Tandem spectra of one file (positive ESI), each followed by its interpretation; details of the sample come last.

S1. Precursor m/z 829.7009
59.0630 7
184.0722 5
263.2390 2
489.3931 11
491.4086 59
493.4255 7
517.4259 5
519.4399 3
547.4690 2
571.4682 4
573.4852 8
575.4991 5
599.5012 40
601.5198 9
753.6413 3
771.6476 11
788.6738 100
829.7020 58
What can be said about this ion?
Composition C51H93N2O6+; not identified further. This ion alone may not settle the call. Confidence 0.93. Retention time: 9.4 min.
Assigned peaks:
- 489.3931 C31H53O4+
- 491.4086 C31H55O4+
- 493.4255 C31H57O4+
- 517.4259 C33H57O4+
- 571.4682 C32H63N2O6+
- 575.4991 C32H67N2O6+
- 601.5198 C39H69O4+
- 771.6476 C49H87O6+ (C2H6N2 lost)
- 788.6738 C49H90NO6+ (C2H3N lost)
- 829.7020 precursor

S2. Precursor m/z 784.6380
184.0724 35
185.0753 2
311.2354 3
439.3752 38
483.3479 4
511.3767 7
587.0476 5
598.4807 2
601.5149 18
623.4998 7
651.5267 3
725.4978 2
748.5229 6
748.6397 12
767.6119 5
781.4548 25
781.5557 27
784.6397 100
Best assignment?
triacylglycerol; TG 46:6; C49H82O6; [M+NH4]+. Retention time: 9.1 min.
Assigned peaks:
- 311.2354 C22H31O+
- 483.3479 C31H47O4+
- 511.3767 C33H51O4+
- 598.4807 C38H64NO4+ (C11H22O2 lost)
- 784.6397 precursor

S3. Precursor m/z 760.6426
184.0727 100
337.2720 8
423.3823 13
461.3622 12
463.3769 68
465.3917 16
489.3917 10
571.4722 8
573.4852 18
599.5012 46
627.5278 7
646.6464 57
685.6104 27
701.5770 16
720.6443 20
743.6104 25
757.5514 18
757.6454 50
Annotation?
[M+NH4]+ of TG 44:4, C47H82O6 (rule-based lipid annotation). Retention time: 9.0 min.
Assigned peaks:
- 423.3823 C27H51O3+
- 461.3622 C29H49O4+
- 463.3769 C29H51O4+
- 465.3917 C29H53O4+
- 489.3917 C31H53O4+
- 571.4722 C37H63O4+ (C10H23NO2 lost)
- 573.4852 C37H65O4+ (C10H21NO2 lost)
- 599.5012 C39H67O4+ (C8H19NO2 lost)
- 685.6104 C45H81O4+ (C2H5NO2 lost)

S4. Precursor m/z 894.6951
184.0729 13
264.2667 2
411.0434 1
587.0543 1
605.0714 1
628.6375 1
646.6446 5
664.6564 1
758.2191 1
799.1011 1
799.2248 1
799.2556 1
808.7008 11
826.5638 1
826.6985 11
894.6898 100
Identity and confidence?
Lipid: PC 44:4 (C52H96NO8P, [M+H]+). Sum composition; the individual chains are not resolved. Retention time: 8.6 min.
Assigned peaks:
- 184.0729 C5H15NO4P+
- 628.6375 C43H82NO+
- 894.6898 precursor

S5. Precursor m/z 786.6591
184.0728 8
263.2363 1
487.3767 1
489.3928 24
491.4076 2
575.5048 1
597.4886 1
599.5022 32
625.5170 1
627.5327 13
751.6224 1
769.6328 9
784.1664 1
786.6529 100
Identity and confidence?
triacylglycerol; TG 46:5; C49H84O6; [M+NH4]+. Retention time: 9.1 min.
Assigned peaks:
- 487.3767 C31H51O4+
- 489.3928 C31H53O4+
- 491.4076 C31H55O4+
- 599.5022 C39H67O4+ (C10H21NO2 lost)
- 627.5327 C41H71O4+ (C8H17NO2 lost)
- 769.6328 C49H85O6+ (NH3 lost)
- 786.6529 precursor

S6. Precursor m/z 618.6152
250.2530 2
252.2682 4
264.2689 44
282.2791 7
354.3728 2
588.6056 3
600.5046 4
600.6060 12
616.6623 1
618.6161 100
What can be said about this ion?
Composition C41H80NO2+; not identified further. Confidence 1.00. Retention time: 8.7 min.
Assigned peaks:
- 250.2530 C17H32N+
- 252.2682 C17H34N+
- 264.2689 C18H34N+
- 282.2791 C18H36NO+
- 588.6056 C40H78NO+ (CH2O lost)
- 600.6060 C41H78NO+ (H2O lost)
- 618.6161 precursor

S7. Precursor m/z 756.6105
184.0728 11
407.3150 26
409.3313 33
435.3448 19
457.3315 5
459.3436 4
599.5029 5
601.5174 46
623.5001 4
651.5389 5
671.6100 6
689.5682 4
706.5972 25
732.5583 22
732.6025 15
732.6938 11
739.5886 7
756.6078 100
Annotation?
Precursor ion composition C47H82NO6+; no structure assigned. Retention time: 8.6 min.
Assigned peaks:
- 184.0728 C9H12O4+•
- 407.3150 C25H43O4+
- 409.3313 C25H45O4+
- 435.3448 C27H47O4+
- 457.3315 C29H45O4+
- 599.5029 C39H67O4+ (C8H15NO2 lost)
- 601.5174 C39H69O4+ (C8H13NO2 lost)
- 651.5389 C46H69NO+•
- 689.5682 C43H77O6+ (C4H5N lost)
- 706.5972 C43H80NO6+ (C4H2 lost)
- 739.5886 C47H79O6+ (NH3 lost)
- 756.6078 precursor

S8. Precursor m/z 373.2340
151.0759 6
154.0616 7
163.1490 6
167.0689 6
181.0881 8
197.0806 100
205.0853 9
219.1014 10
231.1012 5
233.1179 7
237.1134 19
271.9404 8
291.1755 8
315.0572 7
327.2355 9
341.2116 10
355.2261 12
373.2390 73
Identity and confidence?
Composition C23H33O4+; not identified further. Confidence 0.98. Retention time: 9.5 min.
Possible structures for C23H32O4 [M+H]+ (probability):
- Metachromin T, COc1cc(OC)c2c(c1O)C=CC(C)(CCC1(C)CCC=C(C)C1C)O2, p=5%
- CC=C(CC1=C(C)C(=O)C(OC)=C(OC)C1=O)CC(C)(C)CC=C1CC1C, p=4%
- COC1=CC(=O)C(OC)=C(CC2(C)C(C)CCC3(C)C(C)=CCCC32)C1=O, p=3%
- something else, p=88%
Assigned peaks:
- 151.0759 C9H11O2+
- 163.1490 C12H19+
- 197.0806 C10H13O4+ (C13H20 lost)
- 205.0853 C12H13O3+ (C11H20O lost)
- 219.1014 C13H15O3+ (C10H18O lost)
- 231.1012 C14H15O3+ (C9H18O lost)
- 233.1179 C14H17O3+ (C9H16O lost)
- 237.1134 C13H17O4+ (C10H16 lost)
- 291.1755 C21H23O+ (C2H10O3 lost)
- 341.2116 C22H29O3+ (CH4O lost)
- 355.2261 C23H31O3+ (H2O lost)
- 373.2390 precursor

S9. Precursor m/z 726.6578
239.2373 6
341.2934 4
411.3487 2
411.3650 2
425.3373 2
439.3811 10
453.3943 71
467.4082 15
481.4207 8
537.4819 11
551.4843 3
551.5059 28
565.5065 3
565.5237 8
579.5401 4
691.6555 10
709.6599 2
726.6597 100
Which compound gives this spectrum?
[M+NH4]+ of TG 41:0, C44H84O6 (rule-based lipid annotation). Retention time: 9.6 min.
Assigned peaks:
- 239.2373 C16H31O+
- 453.3943 C28H53O4+
- 467.4082 C29H55O4+
- 551.5059 C35H67O4+ (C9H21NO2 lost)
- 726.6597 precursor

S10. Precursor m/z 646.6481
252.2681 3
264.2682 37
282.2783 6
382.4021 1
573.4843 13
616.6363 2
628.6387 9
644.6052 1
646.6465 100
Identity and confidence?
Composition C43H84NO2+; not identified further. Confidence 0.93. Retention time: 9.0 min.
Assigned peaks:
- 252.2681 C17H34N+
- 264.2682 C18H34N+
- 282.2783 C18H36NO+
- 616.6363 C42H82NO+ (CH2O lost)
- 628.6387 C43H82NO+ (H2O lost)
- 646.6465 precursor

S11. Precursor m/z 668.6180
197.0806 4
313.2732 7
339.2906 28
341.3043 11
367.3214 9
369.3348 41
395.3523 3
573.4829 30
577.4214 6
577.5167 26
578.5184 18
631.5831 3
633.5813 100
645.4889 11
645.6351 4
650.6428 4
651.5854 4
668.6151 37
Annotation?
Fragments are those of a diacylglycerol. Mass fits DG 18:1_20:0, C41H78O5, as [M+NH4]+. Retention time: 8.9 min.
Assigned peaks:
- 197.0806 C10H13O4+
- 313.2732 C19H37O3+
- 339.2906 C21H39O3+
- 341.3043 C21H41O3+
- 367.3214 C23H43O3+
- 369.3348 C23H45O3+
- 633.5813 C41H77O4+ (H2O + NH3 lost)
- 668.6151 precursor

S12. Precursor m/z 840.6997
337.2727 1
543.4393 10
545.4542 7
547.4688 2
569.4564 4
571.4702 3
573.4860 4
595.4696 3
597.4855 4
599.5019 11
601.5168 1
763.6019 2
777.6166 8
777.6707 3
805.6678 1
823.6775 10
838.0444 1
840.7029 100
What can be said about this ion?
Composition C53H94NO6+; not identified further. Class: Glycerolipids. Confidence 0.95. Retention time: 9.5 min.
Assigned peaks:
- 337.2727 C21H37O3+
- 543.4393 C35H59O4+
- 545.4542 C35H61O4+
- 569.4564 C37H61O4+
- 571.4702 C37H63O4+
- 573.4860 C37H65O4+
- 595.4696 C39H63O4+
- 597.4855 C39H65O4+
- 599.5019 C39H67O4+
- 601.5168 C39H69O4+
- 805.6678 C53H89O5+ (H2O + NH3 lost)
- 823.6775 C53H91O6+ (NH3 lost)
- 840.7029 precursor

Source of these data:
Sample origin: Rattus norvegicus
Preparation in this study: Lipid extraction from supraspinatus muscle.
This injection: health: rotator cuff tear; material: supraspinatus muscle; setting: left shoulder; time: 10 days after surgery
Dataset: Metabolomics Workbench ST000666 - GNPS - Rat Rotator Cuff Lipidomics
